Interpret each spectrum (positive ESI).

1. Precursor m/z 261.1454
84.0442   434 (C4H6NO+); 84.0796   125; 86.0961   712 (C5H12N+); 102.0551   183 (C4H8NO2+); 129.1018   110 (C6H13N2O+); 132.1029   167 (C6H14NO2+); 147.1131   305 (C6H15N2O2+); 171.1079   146; 175.1176   187; 187.1432   221 (C9H19N2O2+); 197.1284   690 (C10H17N2O2+); 242.1534   352; 243.1340   999 (C11H19N2O4+); 261.1436   193 (C11H21N2O5+ precursor)
-> Likely formula C11H20N2O5 ([M+H]+, ion C11H21N2O5+). Class: Carboxylic acids and derivatives. RT 92 s.
Chance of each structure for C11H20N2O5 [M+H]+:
Glu-Leu, CC(C)CC(NC(=O)C(N)CCC(=O)O)C(=O)O 17%
glutamylisoleucine, CCC(C)C(NC(=O)C(N)CCC(=O)O)C(=O)O 14%
gamma-Glutamylleucine, CC(C)CC(NC(=O)CCC(N)C(=O)O)C(=O)O 5%
other 64%

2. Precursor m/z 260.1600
84.0449   545 (C4H6NO+); 84.0810   383 (C5H10N+); 86.0956   830 (C5H12N+); 129.1017   266 (C6H13N2O+); 130.0861   281 (C6H12NO2+); 132.1003   349; 143.1192   416; 147.1130   780 (C6H15N2O2+); 175.1178   395; 187.1445   269 (C9H19N2O2+); 197.1285   739 (C10H17N2O2+); 242.1527   522; 243.1350   999 (C11H19N2O4+); 260.1630   454 (C11H22N3O4+ precursor)
-> Likely formula C11H21N3O4 ([M+H]+, ion C11H22N3O4+). Class: Carboxylic acids and derivatives. RT 94 s.
Chance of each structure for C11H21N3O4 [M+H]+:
Gln-Ile, CCC(C)C(NC(=O)C(N)CCC(N)=O)C(=O)O 7%
Gln-Leu, CC(C)CC(NC(=O)C(N)CCC(N)=O)C(=O)O 3%
other 90%

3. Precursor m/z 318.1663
86.0961   719 (C5H12N+); 102.0544   410 (C4H8NO2+); 118.0851   420 (C5H12NO2+); 147.1127   377 (C6H15N2O2+); 173.0939   853 (C10H11N3+•); 173.1288   999 (C8H17N2O2+); 200.1373   314; 201.0849   776; 201.1228   957 (C9H17N2O3+); 203.1059   317 (C11H13N3O+•); 215.1352   570; 229.1196   762 (C10H17N2O4+); 316.1870   956; 318.1664   727 (C13H24N3O6+ precursor)
-> Likely formula C13H23N3O6 ([M+H]+, ion C13H24N3O6+). RT 95 s.

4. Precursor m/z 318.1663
84.0455   211 (C4H6NO+); 86.0961   431 (C5H12N+); 143.1145   271; 173.0926   530 (C7H13N2O3+); 173.1276   565 (C8H17N2O2+); 186.0847   197; 201.0866   999 (C8H13N2O4+); 201.1237   824 (C9H17N2O3+); 215.1375   476; 229.1207   581 (C13H15N3O+•); 258.1472   200; 300.1558   231 (C13H22N3O5+); 316.1874   925; 318.1642   483 (C13H24N3O6+ precursor)
-> Likely formula C13H23N3O6 ([M+H]+, ion C13H24N3O6+). RT 94 s.

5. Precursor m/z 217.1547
84.0807   189 (C5H10N+); 100.0748   114 (C5H10NO+); 118.0862   304 (C5H12NO2+); 129.1034   282; 130.0855   191 (C6H12NO2+); 136.0759   124 (C8H10NO+); 147.1135   243 (C6H15N2O2+); 154.1239   200; 157.1343   194 (C8H17N2O+); 175.1204   282; 200.1293   999 (C10H18NO3+); 201.1327   96; 210.1039   145; 217.1550   955 (C10H21N2O3+ precursor)
-> Likely formula C10H20N2O3 ([M+H]+, ion C10H21N2O3+). Class: Carboxylic acids and derivatives. RT 97 s.

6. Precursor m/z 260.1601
84.0441   198 (C4H6NO+); 86.0955   474 (C5H12N+); 102.0581   113; 129.1017   165 (C6H13N2O+); 132.1019   249 (C6H14NO2+); 143.1176   114 (C7H15N2O+); 147.1134   251 (C6H15N2O2+); 175.1187   185; 197.1292   627 (C10H17N2O2+); 215.1399   134 (C10H19N2O3+); 242.1507   352 (C11H20N3O3+); 243.1341   999 (C11H19N2O4+); 244.1406   124; 260.1605   184 (C11H22N3O4+ precursor)
-> Likely formula C11H21N3O4 ([M+H]+, ion C11H22N3O4+). Class: Carboxylic acids and derivatives. RT 88 s.

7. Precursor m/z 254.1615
84.0801   7; 86.0953   14; 120.0804   8; 125.0709   36 (C6H9N2O+); 147.1133   12; 167.1186   53 (C9H15N2O+); 175.1191   13; 187.1438   10; 194.1288   27 (C10H16N3O+); 195.1133   380 (C10H15N2O2+); 196.1157   47; 212.1389   8; 237.1331   19 (C11H17N4O2+); 254.1615   999 (C11H20N5O2+ precursor)
-> Likely formula C11H19N5O2 ([M+H]+, ion C11H20N5O2+). Class: Carboxylic acids and derivatives. RT 91 s.
Chance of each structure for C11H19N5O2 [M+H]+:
Verpacamide A, NC(N)=NCCCC1NC(=O)C2CCCN2C1=O 59%
other 41%

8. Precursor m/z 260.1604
84.0439   367 (C4H6NO+); 84.0798   159 (C5H10N+); 86.0965   593 (C5H12N+); 102.0534   133; 129.1024   249 (C6H13N2O+); 130.0885   198; 132.1014   177 (C6H14NO2+); 143.1210   206; 147.1133   291 (C6H15N2O2+); 171.1119   183 (C8H15N2O2+); 175.1209   196; 197.1298   609 (C10H17N2O2+); 242.1496   331 (C11H20N3O3+); 243.1350   999 (C11H19N2O4+)
-> Likely formula C11H21N3O4 ([M+H]+, ion C11H22N3O4+). Class: Carboxylic acids and derivatives. RT 92 s.

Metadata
Sample origin: Mus musculus
MS platform: maXis
Preparation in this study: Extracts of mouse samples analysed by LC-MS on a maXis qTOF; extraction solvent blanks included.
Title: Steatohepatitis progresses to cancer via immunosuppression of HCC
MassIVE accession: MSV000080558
